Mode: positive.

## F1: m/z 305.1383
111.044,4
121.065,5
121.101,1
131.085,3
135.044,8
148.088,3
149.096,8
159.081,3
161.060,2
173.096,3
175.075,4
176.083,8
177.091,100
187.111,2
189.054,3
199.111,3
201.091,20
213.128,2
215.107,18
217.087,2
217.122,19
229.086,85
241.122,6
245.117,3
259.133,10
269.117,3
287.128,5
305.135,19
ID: C17H21O5+; most likely C17H20O5 as [M+H]+. No structure assigned. Confidence 0.83. It comes off at 6.7 min.
Peaks: 305.135 = precursor; 287.128 = C17H19O4+; 259.133 = C16H19O3+; 241.122 = C16H17O2+; 229.086 = C14H13O3+; 217.122 = C14H17O2+; 215.107 = C14H15O2+; 201.091 = C13H13O2+; 177.091 = C11H13O2+; 175.075 = C11H11O2+; 149.096 = C10H13O+; 135.044 = C8H7O2+; 121.065 = C8H9O+

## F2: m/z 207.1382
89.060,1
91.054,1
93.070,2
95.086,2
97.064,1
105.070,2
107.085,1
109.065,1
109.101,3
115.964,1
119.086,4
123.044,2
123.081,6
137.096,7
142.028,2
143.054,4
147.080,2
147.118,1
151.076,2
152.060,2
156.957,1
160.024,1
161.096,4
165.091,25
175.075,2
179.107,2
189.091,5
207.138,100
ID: Composition C13H19O2+; not identified further. Confidence 0.99. It comes off at 6.9 min.
Peaks: 207.138 = precursor; 179.107 = C11H15O2+; 165.091 = C10H13O2+; 161.096 = C11H13O+; 151.076 = C9H11O2+; 147.118 = C11H15+; 147.080 = C10H11O+; 137.096 = C9H13O+; 123.081 = C8H11O+; 123.044 = C7H7O2+; 119.086 = C9H11+; 109.101 = C8H13+; 109.065 = C7H9O+; 107.085 = C8H11+; 105.070 = C8H9+; 97.064 = C6H9O+; 95.086 = C7H11+; 93.070 = C7H9+; 91.054 = C7H7+

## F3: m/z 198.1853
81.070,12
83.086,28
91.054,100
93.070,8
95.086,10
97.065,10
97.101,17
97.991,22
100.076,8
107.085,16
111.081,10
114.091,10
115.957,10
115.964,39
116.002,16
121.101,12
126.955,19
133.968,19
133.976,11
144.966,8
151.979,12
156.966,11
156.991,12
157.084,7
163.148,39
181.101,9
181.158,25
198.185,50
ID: Composition C12H24NO+; not identified further. Confidence 0.99. It comes off at 6.8 min.
Peaks: 198.185 = precursor; 181.158 = C12H21O+; 163.148 = C12H19+; 121.101 = C9H13+; 114.091 = C6H12NO+; 111.081 = C7H11O+; 107.085 = C8H11+; 100.076 = C5H10NO+; 97.101 = C7H13+; 97.065 = C6H9O+; 95.086 = C7H11+; 93.070 = C7H9+; 91.054 = C7H7+; 83.086 = C6H11+; 81.070 = C6H9+

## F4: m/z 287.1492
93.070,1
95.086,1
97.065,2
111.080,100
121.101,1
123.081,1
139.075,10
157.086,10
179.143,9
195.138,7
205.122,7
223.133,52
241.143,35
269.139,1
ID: C14H23O6+; most likely C14H22O6 as [M+H]+. No structure assigned. Confidence 0.93. It comes off at 6.9 min.
Peaks: 241.143 = C13H21O4+; 223.133 = C13H19O3+; 205.122 = C13H17O2+; 195.138 = C12H19O2+; 179.143 = C12H19O+; 157.086 = C8H13O3+; 139.075 = C8H11O2+; 111.080 = C7H11O+

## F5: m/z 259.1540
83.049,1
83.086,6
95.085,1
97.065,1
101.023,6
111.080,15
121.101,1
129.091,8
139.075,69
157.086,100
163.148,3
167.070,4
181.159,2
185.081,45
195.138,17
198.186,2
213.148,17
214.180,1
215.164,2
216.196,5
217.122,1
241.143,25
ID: C13H23O5+; most likely C13H22O5 as [M+H]+. No structure assigned. Confidence 0.97. It comes off at 6.8 min.
Peaks: 241.143 = C13H21O4+; 213.148 = C12H21O3+; 195.138 = C12H19O2+; 185.081 = C9H13O4+; 157.086 = C8H13O3+; 139.075 = C8H11O2+; 129.091 = C7H13O2+; 111.080 = C7H11O+; 101.023 = C4H5O3+; 83.086 = C6H11+

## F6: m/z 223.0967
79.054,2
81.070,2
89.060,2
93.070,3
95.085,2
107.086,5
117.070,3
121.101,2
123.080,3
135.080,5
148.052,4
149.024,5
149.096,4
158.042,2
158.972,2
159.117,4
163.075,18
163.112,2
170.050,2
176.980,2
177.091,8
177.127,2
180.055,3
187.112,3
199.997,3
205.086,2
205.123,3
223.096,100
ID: C12H15O4+; most likely C12H14O4 as [M+H]+. No structure assigned. Confidence 0.83. It comes off at 6.8 min.
Peaks: 223.096 = precursor; 205.086 = C12H13O3+; 177.091 = C11H13O2+; 163.075 = C10H11O2+; 149.096 = C10H13O+; 149.024 = C8H5O3+; 148.052 = C9H8O2+•; 135.080 = C9H11O+; 123.080 = C8H11O+; 121.101 = C9H13+; 117.070 = C9H9+; 107.086 = C8H11+; 95.085 = C7H11+; 93.070 = C7H9+; 89.060 = C4H9O2+; 81.070 = C6H9+; 79.054 = C6H7+

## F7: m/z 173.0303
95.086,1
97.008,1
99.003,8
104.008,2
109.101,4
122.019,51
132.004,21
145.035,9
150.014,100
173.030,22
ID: Not annotated. It comes off at 6.8 min.

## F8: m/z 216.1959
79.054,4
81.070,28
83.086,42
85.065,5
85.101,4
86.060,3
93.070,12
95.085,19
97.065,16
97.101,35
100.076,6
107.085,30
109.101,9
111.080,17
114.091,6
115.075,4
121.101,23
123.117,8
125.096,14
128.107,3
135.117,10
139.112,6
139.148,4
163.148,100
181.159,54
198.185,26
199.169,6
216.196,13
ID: Composition C12H26NO2+; not identified further. Confidence 1.00. It comes off at 6.7 min.
Peaks: 216.196 = precursor; 199.169 = C12H23O2+; 198.185 = C12H24NO+; 181.159 = C12H21O+; 163.148 = C12H19+; 139.148 = C10H19+; 139.112 = C9H15O+; 135.117 = C10H15+; 123.117 = C9H15+; 121.101 = C9H13+; 114.091 = C6H12NO+; 111.080 = C7H11O+; 109.101 = C8H13+; 107.085 = C8H11+; 100.076 = C5H10NO+; 97.101 = C7H13+; 97.065 = C6H9O+; 95.085 = C7H11+; 93.070 = C7H9+; 85.065 = C5H9O+; 83.086 = C6H11+; 81.070 = C6H9+

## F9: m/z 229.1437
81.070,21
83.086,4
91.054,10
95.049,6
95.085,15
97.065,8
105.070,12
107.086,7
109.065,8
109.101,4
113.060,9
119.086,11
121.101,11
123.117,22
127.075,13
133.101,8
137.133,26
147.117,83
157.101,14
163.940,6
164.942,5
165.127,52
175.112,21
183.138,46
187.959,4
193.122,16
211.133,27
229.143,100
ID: Level 3: C12H20O4 | [M+H]+ | FA 12:2;O2 or isomer. It comes off at 6.9 min.
Peaks: 229.143 = precursor; 193.122 = C12H17O2+; 183.138 = C11H19O2+; 175.112 = C12H15O+; 165.127 = C11H17O+; 157.101 = C12H13+; 147.117 = C11H15+; 137.133 = C10H17+; 133.101 = C10H13+; 127.075 = C7H11O2+; 123.117 = C9H15+; 121.101 = C9H13+; 119.086 = C9H11+; 113.060 = C6H9O2+; 109.101 = C8H13+; 109.065 = C7H9O+; 107.086 = C8H11+; 105.070 = C8H9+; 97.065 = C6H9O+; 95.085 = C7H11+; 95.049 = C6H7O+; 91.054 = C7H7+; 83.086 = C6H11+; 81.070 = C6H9+

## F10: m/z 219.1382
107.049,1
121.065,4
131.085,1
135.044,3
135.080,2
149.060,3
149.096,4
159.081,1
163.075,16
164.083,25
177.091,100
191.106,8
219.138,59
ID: Composition C14H19O2+; not identified further. Confidence 0.99. It comes off at 6.8 min.
Peaks: 219.138 = precursor; 191.106 = C12H15O2+; 177.091 = C11H13O2+; 164.083 = C10H12O2+•; 163.075 = C10H11O2+; 149.096 = C10H13O+

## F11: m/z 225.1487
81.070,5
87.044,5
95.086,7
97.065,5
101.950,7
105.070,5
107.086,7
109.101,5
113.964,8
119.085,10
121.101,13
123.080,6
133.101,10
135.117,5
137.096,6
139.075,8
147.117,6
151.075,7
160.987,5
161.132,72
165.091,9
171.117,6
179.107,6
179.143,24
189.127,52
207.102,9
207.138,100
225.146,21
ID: C13H21O3+; most likely C13H20O3 as [M+H]+. No structure assigned. Confidence 0.89. It comes off at 7.0 min.
Peaks: 225.146 = precursor; 207.138 = C13H19O2+; 189.127 = C13H17O+; 179.143 = C12H19O+; 179.107 = C11H15O2+; 171.117 = C13H15+; 165.091 = C10H13O2+; 161.132 = C12H17+; 151.075 = C9H11O2+; 147.117 = C11H15+; 139.075 = C8H11O2+; 137.096 = C9H13O+; 135.117 = C10H15+; 133.101 = C10H13+; 123.080 = C8H11O+; 121.101 = C9H13+; 119.085 = C9H11+; 109.101 = C8H13+; 107.086 = C8H11+; 105.070 = C8H9+; 97.065 = C6H9O+; 95.086 = C7H11+; 87.044 = C4H7O2+; 81.070 = C6H9+

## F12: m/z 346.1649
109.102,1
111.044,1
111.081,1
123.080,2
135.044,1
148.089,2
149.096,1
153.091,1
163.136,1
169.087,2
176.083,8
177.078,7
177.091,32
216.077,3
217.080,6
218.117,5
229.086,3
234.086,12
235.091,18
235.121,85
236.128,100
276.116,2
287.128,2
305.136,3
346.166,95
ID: Composition C19H24NO5+; not identified further. Another ion of the same compound would help confirm this. Confidence 0.97. It comes off at 6.7 min.
Peaks: 346.166 = precursor; 236.128 = C13H18NO3+; 235.121 = C13H17NO3+•; 218.117 = C13H16NO2+; 177.091 = C11H13O2+

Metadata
Instrument: Q Exactive
Run type: blank
Project: Non-targted LC-MS/MS of SIO Pier DOM samples pH-opti
